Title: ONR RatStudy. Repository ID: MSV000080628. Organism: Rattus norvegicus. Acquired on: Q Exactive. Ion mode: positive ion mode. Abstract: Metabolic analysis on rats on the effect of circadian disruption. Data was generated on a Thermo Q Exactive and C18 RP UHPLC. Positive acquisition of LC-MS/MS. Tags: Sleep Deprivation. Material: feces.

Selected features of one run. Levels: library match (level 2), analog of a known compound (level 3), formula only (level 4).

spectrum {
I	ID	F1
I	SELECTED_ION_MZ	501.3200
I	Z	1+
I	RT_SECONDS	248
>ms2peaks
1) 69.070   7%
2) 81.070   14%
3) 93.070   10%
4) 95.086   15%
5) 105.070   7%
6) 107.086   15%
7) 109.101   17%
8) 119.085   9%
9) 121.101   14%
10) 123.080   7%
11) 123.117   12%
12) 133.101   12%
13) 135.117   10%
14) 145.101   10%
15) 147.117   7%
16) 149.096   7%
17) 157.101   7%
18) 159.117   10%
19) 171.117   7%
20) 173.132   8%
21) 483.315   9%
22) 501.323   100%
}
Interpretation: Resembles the [M+H-H2O]+ spectrum of Cucurbitacin IIb (CC(C)(O)CCC(=O)C(C)(O)C1C(O)CC2(C)C3CC=C4C(CC(O)C(O)C4(C)C)C3(C)C(=O)CC12C, m/z 503.3367); the precursor differs by -H2. Ion formula C30H45O6+. Treat the relationship as a lead only.
Peak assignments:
- 501.323 C30H45O6+ (precursor)
- 173.132 C13H17+
- 171.117 C13H15+
- 159.117 C12H15+
- 157.101 C12H13+
- 149.096 C10H13O+
- 147.117 C11H15+
- 145.101 C11H13+
- 135.117 C10H15+
- 133.101 C10H13+
- 123.080 C8H11O+
- 119.085 C9H11+
- 109.101 C8H13+
- 107.086 C8H11+
- 105.070 C8H9+
- 95.086 C7H11+
- 93.070 C7H9+
- 81.070 C6H9+
- 69.070 C5H9+

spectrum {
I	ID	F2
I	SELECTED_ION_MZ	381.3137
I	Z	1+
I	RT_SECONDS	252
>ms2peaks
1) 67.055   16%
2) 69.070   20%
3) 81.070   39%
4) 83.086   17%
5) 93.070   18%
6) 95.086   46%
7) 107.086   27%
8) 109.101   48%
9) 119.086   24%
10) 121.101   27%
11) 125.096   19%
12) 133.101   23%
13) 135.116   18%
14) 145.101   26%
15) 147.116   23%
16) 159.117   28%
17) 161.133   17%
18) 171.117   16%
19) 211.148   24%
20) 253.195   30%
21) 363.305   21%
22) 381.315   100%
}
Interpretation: The ion is C27H41O+. Likely class: Steroids and steroid derivatives. Possibly formed in the source.
Peak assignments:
- 381.315 C27H41O+ (precursor)
- 363.305 C27H39+ (H2O lost)
- 253.195 C19H25+ (C8H16O lost)
- 211.148 C16H19+ (C11H22O lost)
- 171.117 C13H15+
- 161.133 C12H17+
- 159.117 C12H15+
- 147.116 C11H15+
- 145.101 C11H13+
- 135.116 C10H15+
- 133.101 C10H13+
- 125.096 C8H13O+
- 119.086 C9H11+
- 109.101 C8H13+
- 107.086 C8H11+
- 95.086 C7H11+
- 93.070 C7H9+
- 83.086 C6H11+
- 81.070 C6H9+
- 69.070 C5H9+
- 67.055 C5H7+

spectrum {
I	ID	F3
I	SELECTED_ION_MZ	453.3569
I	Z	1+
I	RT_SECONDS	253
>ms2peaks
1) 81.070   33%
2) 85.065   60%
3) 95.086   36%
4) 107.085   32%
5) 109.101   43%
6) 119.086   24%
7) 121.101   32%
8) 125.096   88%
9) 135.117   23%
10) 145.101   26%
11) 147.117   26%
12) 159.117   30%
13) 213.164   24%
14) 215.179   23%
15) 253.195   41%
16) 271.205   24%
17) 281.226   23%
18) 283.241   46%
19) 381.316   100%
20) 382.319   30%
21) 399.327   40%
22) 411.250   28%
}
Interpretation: C27H48O5, [M+H]+: 5beta-Bufol or an isomer (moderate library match). CC(CCCC(C)(O)CO)C1CCC2C3C(O)CC4CC(O)CCC4(C)C3CC(O)C12C Could also be CC(CO)C(O)CCC(C)C1CCC2C3C(O)CC4CC(O)CCC4(C)C3CC(O)C12C.
Peak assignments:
- 399.327 C27H43O2+ (3 H2O lost)
- 381.316 C27H41O+ (H8O4 lost)
- 215.179 C16H23+
- 213.164 C16H21+
- 159.117 C12H15+
- 147.117 C11H15+
- 145.101 C11H13+
- 135.117 C10H15+
- 119.086 C9H11+
- 109.101 C8H13+
- 107.085 C8H11+
- 95.086 C7H11+

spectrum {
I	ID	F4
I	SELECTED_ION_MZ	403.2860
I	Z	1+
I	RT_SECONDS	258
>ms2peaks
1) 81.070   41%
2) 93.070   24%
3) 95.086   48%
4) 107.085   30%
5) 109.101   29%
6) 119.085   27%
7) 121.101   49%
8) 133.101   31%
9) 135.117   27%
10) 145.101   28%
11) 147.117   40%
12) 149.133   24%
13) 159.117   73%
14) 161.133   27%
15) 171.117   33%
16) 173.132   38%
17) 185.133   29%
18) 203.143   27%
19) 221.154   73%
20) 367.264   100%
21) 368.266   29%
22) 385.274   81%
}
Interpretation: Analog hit: Muricholic acid | CC(CCC(=O)O)C1CCC2C3C(O)C(O)C4CC(O)CCC4(C)C3CCC12C | [M+H-2H2O]+ | delta +30.0106 | +CH2O. That gives C25H39O4+. The link is tentative.
Peak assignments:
- 385.274 C25H37O3+ (H2O lost)
- 367.264 C25H35O2+ (2 H2O lost)
- 203.143 C14H19O+
- 185.133 C14H17+
- 173.132 C13H17+
- 161.133 C12H17+
- 159.117 C12H15+
- 149.133 C11H17+
- 147.117 C11H15+
- 145.101 C11H13+
- 135.117 C10H15+
- 133.101 C10H13+
- 119.085 C9H11+
- 109.101 C8H13+
- 107.085 C8H11+
- 95.086 C7H11+
- 93.070 C7H9+
- 81.070 C6H9+

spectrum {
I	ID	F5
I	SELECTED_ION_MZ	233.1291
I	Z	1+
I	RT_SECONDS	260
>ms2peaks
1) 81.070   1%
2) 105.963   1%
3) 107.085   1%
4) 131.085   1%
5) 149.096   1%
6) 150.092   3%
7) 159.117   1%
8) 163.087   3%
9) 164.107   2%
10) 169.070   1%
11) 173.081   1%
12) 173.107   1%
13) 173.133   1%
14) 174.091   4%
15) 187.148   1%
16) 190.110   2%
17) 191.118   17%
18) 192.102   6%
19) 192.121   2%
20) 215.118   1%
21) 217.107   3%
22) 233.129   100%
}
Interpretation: The ion is C13H17N2O2+.
Peak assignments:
- 233.129 C13H17N2O2+ (precursor)
- 215.118 C13H15N2O+ (H2O lost)
- 192.102 C11H14NO2+ (C2H3N lost)
- 191.118 C11H15N2O+ (C2H2O lost)
- 190.110 C11H14N2O+•
- 174.091 C11H12NO+ (C2H5NO lost)
- 173.107 C11H13N2+ (C2H4O2 lost)
- 164.107 C10H14NO+ (C3H3NO lost)
- 163.087 C9H11N2O+ (C4H6O lost)
- 159.117 C12H15+ (CH2N2O2 lost)
- 150.092 C9H12NO+ (C4H5NO lost)
- 149.096 C10H13O+ (C3H4N2O lost)
- 131.085 C10H11+ (C3H6N2O2 lost)
- 107.085 C8H11+ (C5H6N2O2 lost)
- 81.070 C6H9+ (C7H8N2O2 lost)

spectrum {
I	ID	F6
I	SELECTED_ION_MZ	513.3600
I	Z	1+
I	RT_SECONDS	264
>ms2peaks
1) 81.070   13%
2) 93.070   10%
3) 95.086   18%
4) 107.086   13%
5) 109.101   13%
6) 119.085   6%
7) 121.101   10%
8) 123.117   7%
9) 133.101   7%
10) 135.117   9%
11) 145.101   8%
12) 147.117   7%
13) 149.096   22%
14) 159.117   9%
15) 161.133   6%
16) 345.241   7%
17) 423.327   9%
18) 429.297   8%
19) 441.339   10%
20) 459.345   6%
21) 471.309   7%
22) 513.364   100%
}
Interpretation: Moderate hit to AKBA, CC(=O)OC1CCC2(C)C(CCC3(C)C2C(=O)C=C2C4C(C)C(C)CCC4(C)CCC23C)C1(C)C(=O)O; C32H48O5 as [M+H]+. The formula is firmer than the structure.
Peak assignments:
- 161.133 C12H17+
- 159.117 C12H15+
- 149.096 C10H13O+
- 147.117 C11H15+
- 145.101 C11H13+
- 135.117 C10H15+
- 133.101 C10H13+
- 123.117 C9H15+
- 119.085 C9H11+
- 109.101 C8H13+
- 107.086 C8H11+
- 95.086 C7H11+
- 93.070 C7H9+
- 81.070 C6H9+

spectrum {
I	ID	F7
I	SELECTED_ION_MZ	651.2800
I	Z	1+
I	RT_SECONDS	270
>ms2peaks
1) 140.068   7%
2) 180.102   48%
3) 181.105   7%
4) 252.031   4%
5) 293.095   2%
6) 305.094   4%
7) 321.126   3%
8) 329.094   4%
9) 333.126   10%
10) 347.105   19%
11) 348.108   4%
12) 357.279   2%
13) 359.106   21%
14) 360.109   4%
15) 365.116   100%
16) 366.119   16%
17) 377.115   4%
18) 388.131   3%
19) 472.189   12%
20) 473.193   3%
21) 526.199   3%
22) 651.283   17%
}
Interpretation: No confident match or formula.

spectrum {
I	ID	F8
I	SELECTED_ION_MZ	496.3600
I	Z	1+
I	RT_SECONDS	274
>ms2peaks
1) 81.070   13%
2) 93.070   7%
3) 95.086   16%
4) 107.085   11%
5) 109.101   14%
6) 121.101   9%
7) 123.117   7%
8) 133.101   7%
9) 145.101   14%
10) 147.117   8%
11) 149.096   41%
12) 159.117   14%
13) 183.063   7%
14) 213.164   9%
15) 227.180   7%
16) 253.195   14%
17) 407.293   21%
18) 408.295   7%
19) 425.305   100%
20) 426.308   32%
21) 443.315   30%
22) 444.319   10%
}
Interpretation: Ion C28H50NO6+, likely [M+NH4]+ of C28H46O6; structure open.
Chance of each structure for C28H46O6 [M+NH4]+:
- CC(CC=CC(CO)CC(=O)O)C1CCC2C3C(O)CC4CC(O)CCC4(C)C3CC(O)C12C: 0.14
- CCC1C(O)C2C(CC(O)C3(C)C(C(C)CC4(C(=O)O)CC4O)CCC23)C2(C)CCC(O)CC12: 0.06
- not listed: 0.80
Peak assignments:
- 443.315 C28H43O4+ (2 H2O + NH3 lost)
- 425.305 C28H41O3+ (H9NO3 lost)
- 407.293 C28H39O2+ (H11NO4 lost)
- 253.195 C19H25+
- 227.180 C17H23+
- 213.164 C16H21+
- 159.117 C12H15+
- 149.096 C10H13O+
- 147.117 C11H15+
- 145.101 C11H13+
- 133.101 C10H13+
- 123.117 C9H15+
- 109.101 C8H13+
- 107.085 C8H11+
- 95.086 C7H11+
- 93.070 C7H9+
- 81.070 C6H9+

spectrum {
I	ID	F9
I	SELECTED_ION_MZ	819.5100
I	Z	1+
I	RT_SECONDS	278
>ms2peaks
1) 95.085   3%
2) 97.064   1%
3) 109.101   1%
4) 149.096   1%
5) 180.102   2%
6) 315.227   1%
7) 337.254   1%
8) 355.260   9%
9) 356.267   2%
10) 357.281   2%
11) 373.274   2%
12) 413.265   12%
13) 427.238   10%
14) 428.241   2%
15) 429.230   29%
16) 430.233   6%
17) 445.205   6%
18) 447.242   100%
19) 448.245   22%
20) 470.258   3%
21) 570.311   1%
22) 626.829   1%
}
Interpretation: No annotation.

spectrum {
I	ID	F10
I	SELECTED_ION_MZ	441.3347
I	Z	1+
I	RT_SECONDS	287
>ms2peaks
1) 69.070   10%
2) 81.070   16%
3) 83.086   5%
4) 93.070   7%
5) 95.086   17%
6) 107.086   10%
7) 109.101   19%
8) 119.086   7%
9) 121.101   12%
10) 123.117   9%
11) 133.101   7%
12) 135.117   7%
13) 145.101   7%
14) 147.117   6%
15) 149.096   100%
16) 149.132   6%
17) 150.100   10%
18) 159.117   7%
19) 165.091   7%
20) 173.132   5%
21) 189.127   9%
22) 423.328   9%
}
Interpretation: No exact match. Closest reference: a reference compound, CC1(C(=O)O)CCC2(C)CCC3(C)C(=C2C1)CC(=O)C1C2(C)CCC(=O)C(C)(C)C2CCC13C ([M+H]+ 469.3312), shifted by -27.9949 (-CO). So [M+H]+ of C29H44O3. The link is tentative.
Peak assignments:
- 423.328 C29H43O2+ (H2O lost)
- 173.132 C13H17+
- 159.117 C12H15+
- 149.132 C11H17+
- 149.096 C10H13O+
- 147.117 C11H15+
- 145.101 C11H13+
- 135.117 C10H15+
- 133.101 C10H13+
- 123.117 C9H15+
- 119.086 C9H11+
- 109.101 C8H13+
- 107.086 C8H11+
- 95.086 C7H11+
- 93.070 C7H9+
- 81.070 C6H9+
- 69.070 C5H9+

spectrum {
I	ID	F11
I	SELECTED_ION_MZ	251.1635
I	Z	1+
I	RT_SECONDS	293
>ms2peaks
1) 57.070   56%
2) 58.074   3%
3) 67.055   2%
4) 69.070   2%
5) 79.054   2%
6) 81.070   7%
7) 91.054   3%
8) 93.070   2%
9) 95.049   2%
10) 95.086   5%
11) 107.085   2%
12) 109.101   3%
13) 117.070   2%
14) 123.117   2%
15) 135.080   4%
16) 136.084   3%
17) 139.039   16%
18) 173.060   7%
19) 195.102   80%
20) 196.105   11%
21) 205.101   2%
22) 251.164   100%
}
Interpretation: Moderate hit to 3,5-Di-Tert-Butyl-4-Hydroxybenzoic Acid, CC(C)(C)c1cc(C(=O)O)cc(C(C)(C)C)c1O; C15H22O3 as [M+H]+. The formula is firmer than the structure.
Peak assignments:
- 251.164 C15H23O3+ (precursor)
- 195.102 C11H15O3+ (C4H8 lost)
- 139.039 C7H7O3+ (C8H16 lost)
- 95.049 C6H7O+ (C9H16O2 lost)
- 57.070 C4H9+ (C11H14O3 lost)

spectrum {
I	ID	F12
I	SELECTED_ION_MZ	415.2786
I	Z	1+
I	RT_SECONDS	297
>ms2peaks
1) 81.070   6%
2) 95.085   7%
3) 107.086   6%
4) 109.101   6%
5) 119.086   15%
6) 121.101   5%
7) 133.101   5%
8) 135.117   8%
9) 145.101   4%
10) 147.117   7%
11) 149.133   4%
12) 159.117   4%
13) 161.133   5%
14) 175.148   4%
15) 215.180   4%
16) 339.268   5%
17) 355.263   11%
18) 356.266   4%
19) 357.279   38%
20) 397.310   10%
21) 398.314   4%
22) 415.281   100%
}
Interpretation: The ion is C24H40NaO4+.
Peak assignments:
- 415.281 C24H40NaO4+ (precursor)
- 215.180 C16H23+
- 175.148 C13H19+
- 161.133 C12H17+
- 159.117 C12H15+
- 149.133 C11H17+
- 147.117 C11H15+
- 145.101 C11H13+
- 135.117 C10H15+
- 133.101 C10H13+
- 119.086 C9H11+
- 109.101 C8H13+
- 107.086 C8H11+
- 95.085 C7H11+
- 81.070 C6H9+

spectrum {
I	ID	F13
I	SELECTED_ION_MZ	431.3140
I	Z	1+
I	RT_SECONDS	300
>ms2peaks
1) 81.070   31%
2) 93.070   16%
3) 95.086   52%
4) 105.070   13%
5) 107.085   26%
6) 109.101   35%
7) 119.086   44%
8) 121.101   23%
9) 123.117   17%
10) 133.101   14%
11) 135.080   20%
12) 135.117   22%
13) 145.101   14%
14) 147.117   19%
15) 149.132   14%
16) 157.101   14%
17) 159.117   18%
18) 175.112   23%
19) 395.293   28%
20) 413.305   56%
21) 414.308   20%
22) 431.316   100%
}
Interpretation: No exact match. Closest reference: ChenoDeoxyCholic acid, CC(CCC(=O)O)C1CCC2C3C(O)CC4CC(O)CCC4(C)C3CCC12C ([M+H-H2O]+ 375.2894), shifted by +56.0262 (+C3H4O). Ion formula C27H43O4+. The formula is firmer than the structure.
Peak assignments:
- 431.316 C27H43O4+ (precursor)
- 413.305 C27H41O3+ (H2O lost)
- 395.293 C27H39O2+ (2 H2O lost)
- 175.112 C12H15O+
- 159.117 C12H15+
- 157.101 C12H13+
- 149.132 C11H17+
- 147.117 C11H15+
- 145.101 C11H13+
- 135.117 C10H15+
- 135.080 C9H11O+
- 133.101 C10H13+
- 123.117 C9H15+
- 119.086 C9H11+
- 109.101 C8H13+
- 107.085 C8H11+
- 105.070 C8H9+
- 95.086 C7H11+
- 93.070 C7H9+
- 81.070 C6H9+

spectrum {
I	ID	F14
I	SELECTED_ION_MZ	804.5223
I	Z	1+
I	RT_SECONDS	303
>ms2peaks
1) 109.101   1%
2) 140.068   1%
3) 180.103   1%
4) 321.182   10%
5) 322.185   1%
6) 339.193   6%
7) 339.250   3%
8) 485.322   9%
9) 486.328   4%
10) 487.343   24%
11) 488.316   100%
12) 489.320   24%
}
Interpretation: No confident match or formula.

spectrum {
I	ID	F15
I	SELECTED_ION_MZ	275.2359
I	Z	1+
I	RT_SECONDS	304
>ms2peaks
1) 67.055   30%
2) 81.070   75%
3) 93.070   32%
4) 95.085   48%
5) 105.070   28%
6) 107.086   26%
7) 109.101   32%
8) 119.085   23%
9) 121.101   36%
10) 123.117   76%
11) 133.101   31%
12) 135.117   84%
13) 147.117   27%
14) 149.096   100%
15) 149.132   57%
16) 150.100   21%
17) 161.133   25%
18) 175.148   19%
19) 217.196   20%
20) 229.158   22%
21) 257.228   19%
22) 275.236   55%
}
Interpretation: The ion is C19H31O+.
Peak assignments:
- 275.236 C19H31O+ (precursor)
- 257.228 C19H29+ (H2O lost)
- 217.196 C16H25+ (C3H6O lost)
- 175.148 C13H19+ (C6H12O lost)
- 161.133 C12H17+ (C7H14O lost)
- 149.132 C11H17+ (C8H14O lost)
- 149.096 C10H13O+ (C9H18 lost)
- 147.117 C11H15+ (C8H16O lost)
- 135.117 C10H15+ (C9H16O lost)
- 133.101 C10H13+ (C9H18O lost)
- 123.117 C9H15+ (C10H16O lost)
- 119.085 C9H11+ (C10H20O lost)
- 109.101 C8H13+ (C11H18O lost)
- 107.086 C8H11+ (C11H20O lost)
- 105.070 C8H9+ (C11H22O lost)
- 95.085 C7H11+ (C12H20O lost)
- 93.070 C7H9+ (C12H22O lost)
- 81.070 C6H9+ (C13H22O lost)
- 67.055 C5H7+

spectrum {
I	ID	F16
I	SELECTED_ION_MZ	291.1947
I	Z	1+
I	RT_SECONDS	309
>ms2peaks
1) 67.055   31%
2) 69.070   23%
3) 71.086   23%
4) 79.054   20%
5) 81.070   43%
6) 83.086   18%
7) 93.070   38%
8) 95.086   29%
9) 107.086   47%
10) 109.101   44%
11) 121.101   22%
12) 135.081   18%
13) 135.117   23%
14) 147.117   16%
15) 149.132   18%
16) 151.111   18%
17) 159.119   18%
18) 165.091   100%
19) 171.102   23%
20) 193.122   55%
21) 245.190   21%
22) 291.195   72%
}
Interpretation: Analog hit: FA 18:3;O | [M+H-H2O]+ | delta +13.9793 | +O -H2. That gives C18H27O3+. Most simply CH2 oxidized to a carbonyl, position undetermined. Treat the relationship as a lead only.
Peak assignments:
- 291.195 C18H27O3+ (precursor)
- 193.122 C12H17O2+ (C6H10O lost)
- 165.091 C10H13O2+ (C8H14O lost)
- 151.111 C10H15O+ (C8H12O2 lost)
- 149.132 C11H17+ (C7H10O3 lost)
- 147.117 C11H15+ (C7H12O3 lost)
- 135.117 C10H15+ (C8H12O3 lost)
- 135.081 C9H11O+ (C9H16O2 lost)
- 109.101 C8H13+ (C10H14O3 lost)
- 107.086 C8H11+ (C10H16O3 lost)
- 95.086 C7H11+ (C11H16O3 lost)
- 93.070 C7H9+ (C11H18O3 lost)
- 83.086 C6H11+
- 81.070 C6H9+
- 79.054 C6H7+
- 71.086 C5H11+
- 69.070 C5H9+
- 67.055 C5H7+

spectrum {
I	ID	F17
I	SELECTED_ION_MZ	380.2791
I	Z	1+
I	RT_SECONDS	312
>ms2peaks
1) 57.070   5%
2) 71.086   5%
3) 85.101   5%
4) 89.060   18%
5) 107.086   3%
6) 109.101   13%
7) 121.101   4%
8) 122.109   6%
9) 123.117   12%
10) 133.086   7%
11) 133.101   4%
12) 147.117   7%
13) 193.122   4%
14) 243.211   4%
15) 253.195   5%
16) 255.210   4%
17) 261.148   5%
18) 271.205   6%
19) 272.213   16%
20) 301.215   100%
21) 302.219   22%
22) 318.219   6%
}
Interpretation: The ion is C22H38NO4+.
Peak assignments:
- 301.215 C20H29O2+ (C2H9NO2 lost)
- 272.213 C19H28O+•
- 271.205 C19H27O+ (C3H11NO3 lost)
- 255.210 C19H27+ (C3H11NO4 lost)
- 253.195 C19H25+ (C3H13NO4 lost)
- 193.122 C12H17O2+ (C10H21NO2 lost)
- 147.117 C11H15+
- 133.101 C10H13+
- 123.117 C9H15+
- 109.101 C8H13+
- 85.101 C6H13+
- 71.086 C5H11+
- 57.070 C4H9+

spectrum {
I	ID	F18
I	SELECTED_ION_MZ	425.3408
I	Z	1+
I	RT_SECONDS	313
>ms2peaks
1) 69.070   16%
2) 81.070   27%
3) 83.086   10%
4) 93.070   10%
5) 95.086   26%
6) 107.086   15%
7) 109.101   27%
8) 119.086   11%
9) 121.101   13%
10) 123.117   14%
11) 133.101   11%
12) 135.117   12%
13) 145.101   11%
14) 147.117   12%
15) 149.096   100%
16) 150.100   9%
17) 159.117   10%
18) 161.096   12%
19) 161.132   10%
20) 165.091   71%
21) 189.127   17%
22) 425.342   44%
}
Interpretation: The ion is C29H45O2+.
Peak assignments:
- 425.342 C29H45O2+ (precursor)
- 189.127 C13H17O+
- 165.091 C10H13O2+
- 161.132 C12H17+
- 161.096 C11H13O+
- 159.117 C12H15+
- 149.096 C10H13O+
- 147.117 C11H15+
- 145.101 C11H13+
- 135.117 C10H15+
- 133.101 C10H13+
- 123.117 C9H15+
- 119.086 C9H11+
- 109.101 C8H13+
- 107.086 C8H11+
- 95.086 C7H11+
- 93.070 C7H9+
- 83.086 C6H11+
- 81.070 C6H9+
- 69.070 C5H9+

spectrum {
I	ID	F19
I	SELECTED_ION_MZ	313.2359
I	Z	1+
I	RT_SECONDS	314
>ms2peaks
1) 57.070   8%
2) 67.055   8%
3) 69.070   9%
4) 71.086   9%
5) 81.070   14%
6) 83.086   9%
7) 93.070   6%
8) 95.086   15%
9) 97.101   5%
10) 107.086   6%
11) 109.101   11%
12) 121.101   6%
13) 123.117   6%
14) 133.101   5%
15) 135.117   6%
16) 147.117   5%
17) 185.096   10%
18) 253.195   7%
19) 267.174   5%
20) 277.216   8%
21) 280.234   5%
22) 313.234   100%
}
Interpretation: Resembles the [M+H-H2O]+ spectrum of FA 18:2;O (m/z 279.2319); the precursor differs by +H2O2. Ion formula C18H33O4+. Suggests two hydroxyls across a double bond. Treat the relationship as a lead only.
Peak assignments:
- 313.234 C18H33O4+ (precursor)
- 277.216 C18H29O2+ (2 H2O lost)
- 147.117 C11H15+ (C7H18O4 lost)
- 135.117 C10H15+ (C8H18O4 lost)
- 133.101 C10H13+ (C8H20O4 lost)
- 123.117 C9H15+ (C9H18O4 lost)
- 109.101 C8H13+
- 107.086 C8H11+
- 97.101 C7H13+
- 95.086 C7H11+
- 93.070 C7H9+
- 83.086 C6H11+
- 81.070 C6H9+
- 71.086 C5H11+
- 69.070 C5H9+
- 67.055 C5H7+
- 57.070 C4H9+

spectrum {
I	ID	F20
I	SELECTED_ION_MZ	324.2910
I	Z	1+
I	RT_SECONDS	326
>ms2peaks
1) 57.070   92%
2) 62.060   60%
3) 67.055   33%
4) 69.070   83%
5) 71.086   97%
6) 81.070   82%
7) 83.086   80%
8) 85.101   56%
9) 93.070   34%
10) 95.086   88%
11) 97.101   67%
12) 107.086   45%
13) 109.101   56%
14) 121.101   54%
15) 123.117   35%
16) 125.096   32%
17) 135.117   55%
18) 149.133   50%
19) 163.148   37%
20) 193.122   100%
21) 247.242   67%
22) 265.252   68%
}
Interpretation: NAE 18:2, C20H37NO2, [M+H]+; N-acylethanolamine by its class-specific fragments.
Peak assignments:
- 265.252 C18H33O+ (C2H5NO lost)
- 247.242 C18H31+ (C2H7NO2 lost)
- 163.148 C12H19+ (C8H19NO2 lost)
- 149.133 C11H17+ (C9H21NO2 lost)
- 135.117 C10H15+ (C10H23NO2 lost)
- 125.096 C8H13O+ (C12H25NO lost)
- 123.117 C9H15+
- 109.101 C8H13+
- 107.086 C8H11+
- 97.101 C7H13+
- 95.086 C7H11+
- 93.070 C7H9+
- 85.101 C6H13+
- 83.086 C6H11+
- 81.070 C6H9+
- 71.086 C5H11+
- 69.070 C5H9+
- 67.055 C5H7+
- 62.060 C2H8NO+
- 57.070 C4H9+

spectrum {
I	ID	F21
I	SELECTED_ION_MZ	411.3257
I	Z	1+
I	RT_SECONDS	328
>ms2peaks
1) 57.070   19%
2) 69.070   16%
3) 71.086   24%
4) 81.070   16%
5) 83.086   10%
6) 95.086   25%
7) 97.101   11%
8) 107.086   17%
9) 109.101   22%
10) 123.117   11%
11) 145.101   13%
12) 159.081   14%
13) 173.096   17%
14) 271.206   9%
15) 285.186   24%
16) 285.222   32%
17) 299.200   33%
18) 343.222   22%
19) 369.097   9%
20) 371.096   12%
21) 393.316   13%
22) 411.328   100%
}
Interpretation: The ion is C28H43O2+.
Peak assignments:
- 411.328 C28H43O2+ (precursor)
- 393.316 C28H41O+ (H2O lost)
- 299.200 C20H27O2+ (C8H16 lost)
- 285.222 C20H29O+ (C8H14O lost)
- 285.186 C19H25O2+ (C9H18 lost)
- 271.206 C19H27O+ (C9H16O lost)
- 173.096 C12H13O+
- 159.081 C11H11O+
- 145.101 C11H13+
- 123.117 C9H15+
- 109.101 C8H13+
- 107.086 C8H11+
- 97.101 C7H13+
- 95.086 C7H11+
- 83.086 C6H11+
- 81.070 C6H9+
- 71.086 C5H11+
- 69.070 C5H9+
- 57.070 C4H9+

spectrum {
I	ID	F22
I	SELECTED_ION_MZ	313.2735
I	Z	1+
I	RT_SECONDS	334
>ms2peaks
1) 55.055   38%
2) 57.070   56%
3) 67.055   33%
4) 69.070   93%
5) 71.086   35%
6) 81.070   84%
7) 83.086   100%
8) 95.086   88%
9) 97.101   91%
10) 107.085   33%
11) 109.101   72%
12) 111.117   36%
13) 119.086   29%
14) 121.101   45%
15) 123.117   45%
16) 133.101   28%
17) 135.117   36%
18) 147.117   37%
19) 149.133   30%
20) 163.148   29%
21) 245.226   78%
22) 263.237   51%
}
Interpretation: The ion is C19H37O3+.
Chance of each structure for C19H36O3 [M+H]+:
- CCCCCCCCC1OC1CCCCCCCC(=O)OC: 0.11
- not listed: 0.89
Peak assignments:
- 263.237 C18H31O+ (CH6O2 lost)
- 245.226 C18H29+ (CH8O3 lost)
- 163.148 C12H19+ (C7H18O3 lost)
- 149.133 C11H17+ (C8H20O3 lost)
- 147.117 C11H15+ (C8H22O3 lost)
- 135.117 C10H15+ (C9H22O3 lost)
- 133.101 C10H13+ (C9H24O3 lost)
- 123.117 C9H15+ (C10H22O3 lost)
- 119.086 C9H11+ (C10H26O3 lost)
- 111.117 C8H15+
- 109.101 C8H13+
- 107.085 C8H11+
- 97.101 C7H13+
- 95.086 C7H11+
- 83.086 C6H11+
- 81.070 C6H9+
- 71.086 C5H11+
- 69.070 C5H9+
- 67.055 C5H7+
- 57.070 C4H9+
- 55.055 C4H7+

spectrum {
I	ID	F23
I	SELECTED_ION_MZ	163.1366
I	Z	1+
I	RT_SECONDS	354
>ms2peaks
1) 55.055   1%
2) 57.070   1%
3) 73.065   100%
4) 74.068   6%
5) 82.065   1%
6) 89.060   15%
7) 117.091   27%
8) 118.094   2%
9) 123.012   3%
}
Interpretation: No annotation.

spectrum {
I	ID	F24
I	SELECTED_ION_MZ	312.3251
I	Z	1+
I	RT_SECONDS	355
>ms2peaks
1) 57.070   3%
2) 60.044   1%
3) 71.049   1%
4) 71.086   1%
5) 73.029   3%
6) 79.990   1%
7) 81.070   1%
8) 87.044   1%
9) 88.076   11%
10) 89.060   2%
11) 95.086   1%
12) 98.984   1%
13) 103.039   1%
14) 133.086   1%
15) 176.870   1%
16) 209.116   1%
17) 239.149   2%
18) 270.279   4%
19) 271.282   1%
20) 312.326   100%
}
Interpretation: Ion C20H42NO+, likely [M+H]+ of C20H41NO; structure open.
Chance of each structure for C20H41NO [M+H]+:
- N-hexadecylbutanamide, CCCCCCCCCCCCCCCCNC(=O)CCC: 0.35
- N-hexadecyl-2-methylpropanamide, CCCCCCCCCCCCCCCCNC(=O)C(C)C: 0.04
- not listed: 0.61
Peak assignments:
- 312.326 C20H42NO+ (precursor)
- 270.279 C17H36NO+ (C3H6 lost)
- 95.086 C7H11+
- 88.076 C4H10NO+
- 81.070 C6H9+
- 71.086 C5H11+
- 71.049 C4H7O+
- 60.044 C2H6NO+
- 57.070 C4H9+

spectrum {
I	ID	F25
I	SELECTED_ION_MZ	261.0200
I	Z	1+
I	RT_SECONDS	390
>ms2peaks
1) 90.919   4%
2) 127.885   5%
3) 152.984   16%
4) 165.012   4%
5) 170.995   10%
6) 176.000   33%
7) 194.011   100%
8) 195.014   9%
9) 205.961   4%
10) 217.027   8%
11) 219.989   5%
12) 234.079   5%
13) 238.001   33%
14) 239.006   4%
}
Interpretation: Unassigned.

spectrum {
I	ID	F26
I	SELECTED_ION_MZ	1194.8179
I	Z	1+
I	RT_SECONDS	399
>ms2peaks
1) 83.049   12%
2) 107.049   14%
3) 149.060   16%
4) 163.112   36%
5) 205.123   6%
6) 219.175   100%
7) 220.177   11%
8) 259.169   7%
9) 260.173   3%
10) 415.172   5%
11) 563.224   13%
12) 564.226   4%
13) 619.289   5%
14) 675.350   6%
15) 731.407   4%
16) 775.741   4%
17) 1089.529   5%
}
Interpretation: Antioxidant 1010, CC(C)(C)c1cc(CCC(=O)OCC(COC(=O)CCc2cc(C(C)(C)C)c(O)c(C(C)(C)C)c2)(COC(=O)CCc2cc(C(C)(C)C)c(O)c(C(C)(C)C)c2)COC(=O)CCc2cc(C(C)(C)C)c(O)c(C(C)(C)C)c2)cc(C(C)(C)C)c1O; C73H108O12, [M+NH4]+. No standard was run.
Chance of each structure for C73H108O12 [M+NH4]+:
- Antioxidant 1010, CC(C)(C)c1cc(CCC(=O)OCC(COC(=O)CCc2cc(C(C)(C)C)c(O)c(C(C)(C)C)c2)(COC(=O)CCc2cc(C(C)(C)C)c(O)c(C(C)(C)C)c2)COC(=O)CCc2cc(C(C)(C)C)c(O)c(C(C)(C)C)c2)cc(C(C)(C)C)c1O: 0.90
- not listed: 0.10
Peak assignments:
- 675.350 C40H51O9+
- 259.169 C17H23O2+
- 219.175 C15H23O+ from *Cc1cc(C(C)(C)C)c(O)c(C(C)(C)C)c1
- 205.123 C13H17O2+
- 163.112 C11H15O+
- 149.060 C9H9O2+
- 107.049 C7H7O+ hydroxybenzyl
- 83.049 C5H7O+
